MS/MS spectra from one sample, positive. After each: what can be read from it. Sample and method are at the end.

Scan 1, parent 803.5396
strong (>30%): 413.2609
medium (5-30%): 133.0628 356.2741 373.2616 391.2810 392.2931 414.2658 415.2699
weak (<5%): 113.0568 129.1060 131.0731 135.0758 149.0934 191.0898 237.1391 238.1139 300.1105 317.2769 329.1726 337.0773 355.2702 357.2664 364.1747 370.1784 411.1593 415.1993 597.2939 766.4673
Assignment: The ion is C48H76NaO8+. Class: Steroids and steroid derivatives. Estimated probability 0.97. tR 358 s.
Peak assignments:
  413.2609 C24H38NaO4+

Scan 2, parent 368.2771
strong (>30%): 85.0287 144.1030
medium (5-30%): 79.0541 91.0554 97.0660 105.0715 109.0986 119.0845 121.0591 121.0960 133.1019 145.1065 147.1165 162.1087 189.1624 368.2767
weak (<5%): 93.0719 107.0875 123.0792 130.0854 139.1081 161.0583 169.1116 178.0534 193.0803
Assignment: The ion is C21H38NO4+. Class: Fatty Acyls. Estimated probability 1.00. tR 357 s.
Peak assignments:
  368.2767 precursor
  189.1624 C14H21+
  161.0583 C10H9O2+
  147.1165 C11H15+
  133.1019 C10H13+
  130.0854 C6H12NO2+
  123.0792 C8H11O+
  119.0845 C9H11+
  85.0287 C4H5O2+
  79.0541 C6H7+

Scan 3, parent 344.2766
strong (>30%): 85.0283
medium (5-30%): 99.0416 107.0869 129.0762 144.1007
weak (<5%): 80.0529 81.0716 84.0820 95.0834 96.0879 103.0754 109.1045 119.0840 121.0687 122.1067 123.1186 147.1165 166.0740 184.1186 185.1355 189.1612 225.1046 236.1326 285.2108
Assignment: The ion is C19H38NO4+. Class: Fatty Acyls. Estimated probability 0.99. tR 359 s.
Peak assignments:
  144.1007 C7H14NO2+
  85.0283 C4H5O2+

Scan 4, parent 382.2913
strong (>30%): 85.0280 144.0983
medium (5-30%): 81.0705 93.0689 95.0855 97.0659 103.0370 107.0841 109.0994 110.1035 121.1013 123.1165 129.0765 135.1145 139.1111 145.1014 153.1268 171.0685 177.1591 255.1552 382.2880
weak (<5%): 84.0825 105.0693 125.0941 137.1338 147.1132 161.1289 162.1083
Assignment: The ion is C22H40NO4+. Estimated probability 1.00. tR 361 s.
Peak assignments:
  153.1268 C10H17O+
  139.1111 C9H15O+
  125.0941 C8H13O+
  123.1165 C9H15+
  121.1013 C9H13+
  109.0994 C8H13+
  107.0841 C8H11+
  105.0693 C8H9+
  95.0855 C7H11+
  93.0689 C7H9+
  85.0280 C4H5O2+
  81.0705 C6H9+

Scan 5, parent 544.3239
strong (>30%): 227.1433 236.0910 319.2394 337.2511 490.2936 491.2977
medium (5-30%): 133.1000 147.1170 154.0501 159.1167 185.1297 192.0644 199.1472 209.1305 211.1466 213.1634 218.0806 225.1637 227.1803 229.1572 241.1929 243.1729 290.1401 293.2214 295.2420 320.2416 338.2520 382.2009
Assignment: The ion is C31H46NO7+. Class: Steroids and steroid derivatives. Estimated probability 0.99. tR 339 s.
Peak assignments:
  490.2936 C31H40NO4+ loss of 3 H2O
  382.2009 C23H28NO4+
  337.2511 C24H33O+
  319.2394 C24H31+
  295.2420 C22H31+
  243.1729 C17H23O+
  241.1929 C18H25+
  236.0910 C12H14NO4+
  229.1572 C16H21O+
  227.1803 C17H23+
  227.1433 C16H19O+
  225.1637 C17H21+
  218.0806 C12H12NO3+
  213.1634 C16H21+
  211.1466 C16H19+
  209.1305 C16H17+
  199.1472 C15H19+
  192.0644 C10H10NO3+
  159.1167 C12H15+
  154.0501 C7H8NO3+
  147.1170 C11H15+
  133.1000 C10H13+

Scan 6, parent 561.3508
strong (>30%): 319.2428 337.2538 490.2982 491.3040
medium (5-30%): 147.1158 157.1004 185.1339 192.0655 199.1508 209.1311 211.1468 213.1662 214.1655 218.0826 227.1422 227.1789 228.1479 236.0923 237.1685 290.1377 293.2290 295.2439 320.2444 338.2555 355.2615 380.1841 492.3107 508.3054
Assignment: C31H49N2O7+; most likely C31H45NO7 as [M+NH4]+. No structure assigned. Class: Steroids and steroid derivatives. Estimated probability 0.94. tR 341 s.
Candidates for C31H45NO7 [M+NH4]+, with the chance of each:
  CC(CCC(=O)Nc1ccc(O)c(C(=O)O)c1)C1CCC2C3C(O)CC4CC(O)CCC4(C)C3CC(O)C12C (in silico) (15%)
  not listed (85%)
Peak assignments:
  508.3054 C31H42NO5+ loss of 2 H2O + NH3
  355.2615 C24H35O2+
  337.2538 C24H33O+
  319.2428 C24H31+
  293.2290 C15H33O5+
  290.1377 C16H20NO4+
  237.1685 C11H25O5+
  236.0923 C12H14NO4+
  227.1789 C17H23+
  227.1422 C16H19O+
  211.1468 C16H19+
  209.1311 C16H17+
  192.0655 C10H10NO3+
  157.1004 C12H13+
  147.1158 C11H15+

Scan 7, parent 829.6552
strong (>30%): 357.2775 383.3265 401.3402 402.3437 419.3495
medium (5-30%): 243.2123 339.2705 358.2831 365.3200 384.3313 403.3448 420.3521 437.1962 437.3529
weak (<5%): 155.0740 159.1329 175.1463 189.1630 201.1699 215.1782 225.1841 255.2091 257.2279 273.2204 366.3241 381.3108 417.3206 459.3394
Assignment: No confident match or formula. tR 372 s.

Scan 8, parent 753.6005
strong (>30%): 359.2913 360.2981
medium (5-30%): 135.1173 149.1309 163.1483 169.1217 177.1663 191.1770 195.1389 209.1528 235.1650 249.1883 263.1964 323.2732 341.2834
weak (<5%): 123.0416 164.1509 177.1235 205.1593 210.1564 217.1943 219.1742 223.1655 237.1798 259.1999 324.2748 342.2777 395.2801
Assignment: The ion is C48H81O6+. Class: Steroids and steroid derivatives. Estimated probability 1.00. tR 438 s.
Peak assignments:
  395.2801 C23H39O5+
  359.2913 C24H39O2+
  341.2834 C24H37O+
  323.2732 C24H35+
  219.1742 C15H23O+
  217.1943 C16H25+
  209.1528 C13H21O2+
  191.1770 C14H23+
  169.1217 C10H17O2+
  163.1483 C12H19+
  149.1309 C11H17+
  135.1173 C10H15+

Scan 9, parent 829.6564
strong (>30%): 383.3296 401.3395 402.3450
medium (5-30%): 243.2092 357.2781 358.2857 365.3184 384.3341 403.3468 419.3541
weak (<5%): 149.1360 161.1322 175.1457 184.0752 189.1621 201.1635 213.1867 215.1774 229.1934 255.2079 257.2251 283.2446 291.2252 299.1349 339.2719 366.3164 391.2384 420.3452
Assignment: Not annotated. tR 373 s.

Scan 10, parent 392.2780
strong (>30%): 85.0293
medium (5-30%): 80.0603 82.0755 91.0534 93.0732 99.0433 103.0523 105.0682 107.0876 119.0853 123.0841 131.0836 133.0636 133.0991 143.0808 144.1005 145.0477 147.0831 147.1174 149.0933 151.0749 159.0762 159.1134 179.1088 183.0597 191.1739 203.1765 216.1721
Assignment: The ion is C23H38NO4+. Class: Fatty Acyls. Estimated probability 0.99. tR 378 s.
Peak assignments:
  216.1721 C15H22N+
  151.0749 C9H11O2+
  147.1174 C11H15+
  145.0477 C6H9O4+
  144.1005 C7H14NO2+
  133.0991 C10H13+
  133.0636 C9H9O+
  131.0836 C10H11+
  119.0853 C9H11+
  105.0682 C8H9+
  99.0433 C5H7O2+
  91.0534 C7H7+
  85.0293 C4H5O2+

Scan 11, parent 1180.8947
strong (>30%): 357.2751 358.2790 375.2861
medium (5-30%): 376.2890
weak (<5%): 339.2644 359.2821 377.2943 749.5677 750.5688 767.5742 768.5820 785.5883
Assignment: No annotation. tR 339 s.

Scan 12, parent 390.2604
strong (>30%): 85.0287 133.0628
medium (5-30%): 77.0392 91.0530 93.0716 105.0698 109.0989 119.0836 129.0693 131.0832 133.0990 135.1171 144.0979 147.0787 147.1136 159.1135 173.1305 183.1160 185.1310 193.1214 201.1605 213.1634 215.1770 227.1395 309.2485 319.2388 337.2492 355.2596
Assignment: The ion is C21H37NNaO4+. Class: Fatty Acyls. This ion alone may not settle the call. Estimated probability 0.95. tR 360 s.
Peak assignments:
  227.1395 C14H20NaO+
  213.1634 C16H21+
  193.1214 C12H17O2+
  185.1310 C14H17+
  183.1160 C14H15+
  135.1171 C10H15+
  129.0693 C10H9+
  105.0698 C8H9+
  91.0530 C7H7+
  85.0287 C4H5O2+
  77.0392 C6H5+

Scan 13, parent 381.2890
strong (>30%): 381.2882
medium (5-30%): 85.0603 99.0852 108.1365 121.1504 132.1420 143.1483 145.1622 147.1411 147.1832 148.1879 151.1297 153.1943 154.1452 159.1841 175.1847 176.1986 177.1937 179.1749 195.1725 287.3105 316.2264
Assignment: No confident match or formula. tR 382 s.

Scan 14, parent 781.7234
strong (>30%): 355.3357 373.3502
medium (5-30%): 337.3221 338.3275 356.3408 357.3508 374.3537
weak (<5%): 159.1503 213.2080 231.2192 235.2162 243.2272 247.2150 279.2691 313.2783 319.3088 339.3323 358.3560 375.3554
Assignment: No annotation. tR 380 s.

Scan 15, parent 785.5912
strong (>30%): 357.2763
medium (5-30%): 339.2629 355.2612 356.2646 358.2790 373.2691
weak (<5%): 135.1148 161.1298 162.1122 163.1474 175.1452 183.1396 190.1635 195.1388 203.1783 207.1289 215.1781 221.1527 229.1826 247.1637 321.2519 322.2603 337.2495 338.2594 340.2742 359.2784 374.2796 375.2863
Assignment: The ion is C48H81O8+. Class: Steroids and steroid derivatives. Estimated probability 1.00. tR 378 s.
Candidates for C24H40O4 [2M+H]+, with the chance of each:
  Deoxycholic acid, CC(CCC(=O)O)C1CCC2C3CCC4CC(O)CCC4(C)C3CC(O)C12C (30%)
  ChenoDeoxyCholic acid, CC(CCC(=O)O)C1CCC2C3C(O)CC4CC(O)CCC4(C)C3CCC12C (13%)
  Hyodeoxycholic acid, CC(CCC(=O)O)C1CCC2C3CC(O)C4CC(O)CCC4(C)C3CCC12C (5%)
  CC(CCC(=O)O)C1CCC2C3CCC4CC(O)CCC4(C)C3C(O)CC12C (4%)
  1beta,3alpha-Dihydroxy-5beta-cholan-24-oic Acid, CC(CCC(=O)O)C1CCC2C3CCC4CC(O)CC(O)C4(C)C3CCC12C (3%)
  not listed (45%)
Peak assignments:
  373.2691 C24H37O3+
  357.2763 C24H37O2+
  355.2612 C24H35O2+
  337.2495 C24H33O+

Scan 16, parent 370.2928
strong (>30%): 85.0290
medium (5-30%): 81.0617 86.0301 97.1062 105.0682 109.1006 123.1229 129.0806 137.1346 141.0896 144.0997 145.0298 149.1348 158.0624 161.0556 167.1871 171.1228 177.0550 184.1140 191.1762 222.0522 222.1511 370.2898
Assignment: The ion is C21H40NO4+. Estimated probability 0.99. tR 376 s.
Peak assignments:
  370.2898 precursor
  141.0896 C8H13O2+
  109.1006 C8H13+
  105.0682 C8H9+
  85.0290 C4H5O2+

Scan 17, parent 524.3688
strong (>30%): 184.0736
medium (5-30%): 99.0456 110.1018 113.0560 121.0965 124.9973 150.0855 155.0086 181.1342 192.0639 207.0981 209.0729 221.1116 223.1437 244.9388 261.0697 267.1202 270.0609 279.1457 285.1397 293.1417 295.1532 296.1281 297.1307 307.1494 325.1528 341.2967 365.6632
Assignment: The ion is C26H55NO7P+. Class: Glycerophospholipids. Estimated probability 0.99. tR 436 s.
Peak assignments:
  223.1437 C10H24O3P+
  192.0639 C10H10NO3+
  155.0086 C3H8O5P+

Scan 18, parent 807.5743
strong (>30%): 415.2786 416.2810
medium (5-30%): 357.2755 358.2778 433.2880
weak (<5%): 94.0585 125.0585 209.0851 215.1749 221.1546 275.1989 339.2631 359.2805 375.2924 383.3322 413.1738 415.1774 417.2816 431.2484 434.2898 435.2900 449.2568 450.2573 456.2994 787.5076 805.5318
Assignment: The ion is C48H80NaO8+. Class: Steroids and steroid derivatives. Estimated probability 0.97. tR 372 s.
Peak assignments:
  415.2786 C24H40NaO4+

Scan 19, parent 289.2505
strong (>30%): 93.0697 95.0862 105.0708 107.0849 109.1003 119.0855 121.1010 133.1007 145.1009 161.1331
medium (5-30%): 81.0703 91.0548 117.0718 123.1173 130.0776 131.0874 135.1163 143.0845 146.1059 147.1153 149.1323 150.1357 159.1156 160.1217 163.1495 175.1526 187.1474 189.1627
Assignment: The ion is C20H33O+. Class: Prenol lipids. Estimated probability 1.00. tR 417 s.
Peak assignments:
  189.1627 C14H21+
  187.1474 C14H19+
  161.1331 C12H17+
  159.1156 C12H15+
  149.1323 C11H17+
  147.1153 C11H15+
  145.1009 C11H13+
  143.0845 C11H11+
  135.1163 C10H15+
  133.1007 C10H13+
  123.1173 C9H15+
  121.1010 C9H13+
  119.0855 C9H11+
  109.1003 C8H13+
  107.0849 C8H11+
  95.0862 C7H11+
  93.0697 C7H9+
  91.0548 C7H7+
  81.0703 C6H9+

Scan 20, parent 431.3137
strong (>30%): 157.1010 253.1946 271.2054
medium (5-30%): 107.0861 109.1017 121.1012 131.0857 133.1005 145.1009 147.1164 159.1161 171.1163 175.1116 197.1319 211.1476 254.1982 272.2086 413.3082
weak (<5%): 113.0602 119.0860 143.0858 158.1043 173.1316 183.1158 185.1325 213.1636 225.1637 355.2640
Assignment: Level 3: related to the [M+H]+ ion of diosgenin, CC1CCC2(OC1)OC1CC3C4CC=C5CC(O)CCC5(C)C4CCC3(C)C1C2C, with +O (+15.9949 Da). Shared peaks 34, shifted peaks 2. So [M+H]+ of C27H42O4. Suggests an extra oxygen (hydroxylated or oxidized form). tR 419 s.
Peak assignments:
  271.2054 C19H27O+
  253.1946 C19H25+
  225.1637 C17H21+
  213.1636 C16H21+
  211.1476 C16H19+
  197.1319 C15H17+
  185.1325 C14H17+
  183.1158 C14H15+
  175.1116 C12H15O+
  173.1316 C13H17+
  171.1163 C13H15+
  159.1161 C12H15+
  157.1010 C12H13+
  147.1164 C11H15+
  145.1009 C11H13+
  143.0858 C11H11+
  133.1005 C10H13+
  131.0857 C10H11+
  121.1012 C9H13+
  119.0860 C9H11+
  109.1017 C8H13+
  107.0861 C8H11+

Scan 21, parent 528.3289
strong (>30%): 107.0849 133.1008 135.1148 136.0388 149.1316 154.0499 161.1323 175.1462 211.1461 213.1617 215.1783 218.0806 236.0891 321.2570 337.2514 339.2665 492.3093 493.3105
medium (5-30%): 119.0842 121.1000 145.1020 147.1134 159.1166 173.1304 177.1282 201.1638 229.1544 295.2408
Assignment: C31H46NO6+; most likely C31H45NO6 as [M+H]+. No structure assigned. Class: Steroids and steroid derivatives. Estimated probability 0.95. tR 391 s.
Candidates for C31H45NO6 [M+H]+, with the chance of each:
  CC(CCC(=O)Nc1ccc(O)c(C(=O)O)c1)C1CCC2C3CCC4CC(O)CCC4(C)C3CC(O)C12C (in silico) (18%)
  CC(CCC(=O)Nc1ccc(O)c(C(=O)O)c1)C1CCC2C3C(O)CC4CC(O)CCC4(C)C3CCC12C (6%)
  not listed (76%)
Peak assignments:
  492.3093 C31H42NO4+ loss of 2 H2O
  339.2665 C24H35O+
  337.2514 C24H33O+
  321.2570 C24H33+
  295.2408 C22H31+
  236.0891 C12H14NO4+
  218.0806 C12H12NO3+
  215.1783 C16H23+
  213.1617 C16H21+
  211.1461 C16H19+
  201.1638 C15H21+
  175.1462 C13H19+
  173.1304 C13H17+
  161.1323 C12H17+
  159.1166 C12H15+
  154.0499 C7H8NO3+
  149.1316 C11H17+
  136.0388 C7H6NO2+
  135.1148 C10H15+
  133.1008 C10H13+
  121.1000 C9H13+
  119.0842 C9H11+
  107.0849 C8H11+

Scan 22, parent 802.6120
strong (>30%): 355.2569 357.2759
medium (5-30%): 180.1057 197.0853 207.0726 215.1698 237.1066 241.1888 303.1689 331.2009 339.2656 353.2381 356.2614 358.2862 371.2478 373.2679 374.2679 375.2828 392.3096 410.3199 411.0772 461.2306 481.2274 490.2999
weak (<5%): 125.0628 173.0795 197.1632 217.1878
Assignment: The ion is C48H84NO8+. This ion alone may not settle the call. Estimated probability 0.93. tR 340 s.
Peak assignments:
  374.2679 C23H36NO3+
  357.2759 C24H37O2+
  339.2656 C24H35O+
  173.0795 C8H13O4+

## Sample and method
The study covers: Homo sapiens, Bacteria
Instrument: Orbitrap Fusion
Preparation in this study: Fecal samples; TMT MS3 quantitative proteomics on Orbitrap Fusion; metabolomics by LC-MS/MS on Bruker Maxis qTOF.
Study design: Fecal samples from patients with ulcerative colitis of varying endoscopic severity were profiled by metabolomics and TMT metaproteomics. The design compares severity groups (UC 1 to 5) based on clinical endoscopic scores.
Data set: UC Severity Multiomics MSV000082094
Keywords: Ulcerative Colitis, Metaproteomics, Quantitative Proteomics
MassIVE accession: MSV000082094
